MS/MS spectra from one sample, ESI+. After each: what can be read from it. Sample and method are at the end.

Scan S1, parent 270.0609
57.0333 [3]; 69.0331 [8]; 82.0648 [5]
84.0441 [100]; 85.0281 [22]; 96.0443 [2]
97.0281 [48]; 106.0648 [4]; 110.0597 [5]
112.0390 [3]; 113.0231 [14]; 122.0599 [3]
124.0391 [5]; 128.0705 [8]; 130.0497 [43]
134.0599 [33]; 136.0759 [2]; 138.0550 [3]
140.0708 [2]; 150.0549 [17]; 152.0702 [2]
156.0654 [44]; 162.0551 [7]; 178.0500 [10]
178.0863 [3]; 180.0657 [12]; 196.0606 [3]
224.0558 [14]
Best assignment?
Composition C11H12NO7+; not identified further. Class: Carboxylic acids and derivatives. Retention time: 157 s.

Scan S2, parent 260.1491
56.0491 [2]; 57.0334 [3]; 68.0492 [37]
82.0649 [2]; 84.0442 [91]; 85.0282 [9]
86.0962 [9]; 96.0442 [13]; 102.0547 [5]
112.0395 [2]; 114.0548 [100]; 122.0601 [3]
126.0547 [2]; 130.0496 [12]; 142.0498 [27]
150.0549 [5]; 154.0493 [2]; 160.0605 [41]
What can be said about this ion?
Likely formula C12H21NO5 ([M+H]+, ion C12H22NO5+). Class: Carboxylic acids and derivatives. Retention time: 157 s.

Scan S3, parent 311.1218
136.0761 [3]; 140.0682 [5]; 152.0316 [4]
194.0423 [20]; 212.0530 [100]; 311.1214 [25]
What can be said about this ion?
Likely formula C12H20N2O6 ([M+Na]+, ion C12H20N2NaO6+). Class: Carboxylic acids and derivatives. Retention time: 159 s.
Candidates for C12H20N2O6 [M+Na]+, with the chance of each: CC(=O)NC(CCC(=O)NC(C(=O)O)C(C)C)C(=O)O (in silico) (0.19); CCCC(NC(=O)CCC(NC(C)=O)C(=O)O)C(=O)O (0.08); something else (0.73)

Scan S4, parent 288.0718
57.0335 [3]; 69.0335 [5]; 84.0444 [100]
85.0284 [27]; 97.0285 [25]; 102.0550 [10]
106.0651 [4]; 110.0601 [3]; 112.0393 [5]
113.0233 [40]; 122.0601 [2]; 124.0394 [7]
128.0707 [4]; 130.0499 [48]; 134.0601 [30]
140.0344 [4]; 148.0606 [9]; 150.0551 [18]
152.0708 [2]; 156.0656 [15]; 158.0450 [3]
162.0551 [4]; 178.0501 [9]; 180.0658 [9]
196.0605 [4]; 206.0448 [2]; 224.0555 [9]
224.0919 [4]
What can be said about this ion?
Best ion formula, uncertain: C11H14NO8+. Class: Carboxylic acids and derivatives. Retention time: 159 s.

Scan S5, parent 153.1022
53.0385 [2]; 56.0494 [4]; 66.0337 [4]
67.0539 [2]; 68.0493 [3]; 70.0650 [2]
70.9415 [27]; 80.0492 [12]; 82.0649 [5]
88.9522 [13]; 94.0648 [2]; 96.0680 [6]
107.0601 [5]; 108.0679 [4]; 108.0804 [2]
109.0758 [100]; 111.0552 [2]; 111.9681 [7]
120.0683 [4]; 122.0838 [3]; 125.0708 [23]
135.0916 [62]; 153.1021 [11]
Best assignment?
Composition C8H13N2O+; not identified further. Class: Diazines. Retention time: 161 s.

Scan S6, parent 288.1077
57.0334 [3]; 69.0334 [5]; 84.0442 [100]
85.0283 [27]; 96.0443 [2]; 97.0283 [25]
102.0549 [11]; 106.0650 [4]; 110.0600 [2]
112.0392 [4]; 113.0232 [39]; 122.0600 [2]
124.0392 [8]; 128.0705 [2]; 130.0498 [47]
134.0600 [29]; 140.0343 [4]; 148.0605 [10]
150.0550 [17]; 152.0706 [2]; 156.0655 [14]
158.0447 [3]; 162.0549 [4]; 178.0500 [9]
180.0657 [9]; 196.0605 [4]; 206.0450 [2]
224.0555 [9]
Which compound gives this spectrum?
Composition C12H18NO7+; not identified further. Class: Carboxylic acids and derivatives. Retention time: 160 s.

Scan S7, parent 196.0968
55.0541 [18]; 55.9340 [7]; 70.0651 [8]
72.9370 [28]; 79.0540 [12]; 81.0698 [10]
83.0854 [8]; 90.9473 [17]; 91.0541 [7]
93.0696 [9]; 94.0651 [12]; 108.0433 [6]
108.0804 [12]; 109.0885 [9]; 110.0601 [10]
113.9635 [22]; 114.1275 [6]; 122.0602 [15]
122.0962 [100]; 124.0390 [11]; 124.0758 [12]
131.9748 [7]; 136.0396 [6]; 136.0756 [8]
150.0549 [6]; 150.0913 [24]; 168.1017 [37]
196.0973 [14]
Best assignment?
Composition C10H14NO3+; not identified further. Retention time: 163 s.
Candidates, with the chance of each: kainic acid, C=C(C)C1CNC(C(=O)O)C1CC(=O)O as [M+H-H2O]+ (0.17); 5-piperidin-1-ylfuran-2-carboxylic acid, O=C(O)c1ccc(N2CCCCC2)o1 as [M+H]+ (0.07); CC1(C)OC(=O)CC2C(C(=O)O)NCC21 as [M+H-H2O]+ (0.03); something else (0.73)

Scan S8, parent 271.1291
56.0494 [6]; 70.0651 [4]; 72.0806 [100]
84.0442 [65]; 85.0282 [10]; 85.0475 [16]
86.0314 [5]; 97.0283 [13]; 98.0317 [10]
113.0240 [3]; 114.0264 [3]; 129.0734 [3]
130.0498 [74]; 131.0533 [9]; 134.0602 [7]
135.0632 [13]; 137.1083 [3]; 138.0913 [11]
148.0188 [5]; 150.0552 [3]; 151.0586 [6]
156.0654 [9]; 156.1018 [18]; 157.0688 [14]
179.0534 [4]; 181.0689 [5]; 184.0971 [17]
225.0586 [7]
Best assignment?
Composition C12H19N2O5+; not identified further. Class: Carboxylic acids and derivatives. Retention time: 160 s.

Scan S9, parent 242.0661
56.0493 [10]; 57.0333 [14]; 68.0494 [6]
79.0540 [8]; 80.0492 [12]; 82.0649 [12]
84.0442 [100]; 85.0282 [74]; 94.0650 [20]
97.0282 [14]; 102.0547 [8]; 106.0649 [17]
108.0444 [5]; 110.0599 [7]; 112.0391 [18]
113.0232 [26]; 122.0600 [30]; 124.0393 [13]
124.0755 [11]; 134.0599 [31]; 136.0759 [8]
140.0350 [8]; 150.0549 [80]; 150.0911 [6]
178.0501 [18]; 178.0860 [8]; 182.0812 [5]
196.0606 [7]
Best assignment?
Composition C10H12NO6+; not identified further. Class: Carboxylic acids and derivatives. Retention time: 160 s.

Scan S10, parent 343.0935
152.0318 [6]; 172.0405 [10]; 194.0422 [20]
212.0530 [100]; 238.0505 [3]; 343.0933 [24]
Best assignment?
Likely formula C12H20N2O6S ([M+Na]+, ion C12H20N2NaO6S+). Class: Carboxylic acids and derivatives. Retention time: 161 s.
Candidates for C12H20N2O6S [M+Na]+, with the chance of each: CSCCC(NC(=O)CCC(NC(C)=O)C(=O)O)C(=O)O (in silico) (0.20); CSCCC(NC(=O)C(CCC(=O)O)NC(C)=O)C(=O)O (in silico) (0.03); something else (0.77)

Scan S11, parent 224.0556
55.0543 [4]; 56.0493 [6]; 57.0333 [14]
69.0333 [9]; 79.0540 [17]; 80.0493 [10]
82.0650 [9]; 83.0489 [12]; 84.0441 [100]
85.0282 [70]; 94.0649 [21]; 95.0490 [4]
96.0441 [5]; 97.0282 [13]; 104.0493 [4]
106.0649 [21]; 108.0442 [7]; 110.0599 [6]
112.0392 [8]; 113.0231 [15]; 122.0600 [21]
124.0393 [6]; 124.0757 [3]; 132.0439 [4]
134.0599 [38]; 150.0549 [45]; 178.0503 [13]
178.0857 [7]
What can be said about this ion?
Composition C10H10NO5+; not identified further. Retention time: 159 s.

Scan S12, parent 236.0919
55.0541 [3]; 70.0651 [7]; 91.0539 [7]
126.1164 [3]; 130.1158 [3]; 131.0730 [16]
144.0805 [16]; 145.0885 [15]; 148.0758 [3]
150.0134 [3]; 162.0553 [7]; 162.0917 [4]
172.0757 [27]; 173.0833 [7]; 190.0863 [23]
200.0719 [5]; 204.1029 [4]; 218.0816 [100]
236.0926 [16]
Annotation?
Likely formula C12H13NO4 ([M+H]+, ion C12H14NO4+). Retention time: 162 s.

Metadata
Organism: Amycolatopsis japonicum
Acquired on: Orbitrap ID-X
Study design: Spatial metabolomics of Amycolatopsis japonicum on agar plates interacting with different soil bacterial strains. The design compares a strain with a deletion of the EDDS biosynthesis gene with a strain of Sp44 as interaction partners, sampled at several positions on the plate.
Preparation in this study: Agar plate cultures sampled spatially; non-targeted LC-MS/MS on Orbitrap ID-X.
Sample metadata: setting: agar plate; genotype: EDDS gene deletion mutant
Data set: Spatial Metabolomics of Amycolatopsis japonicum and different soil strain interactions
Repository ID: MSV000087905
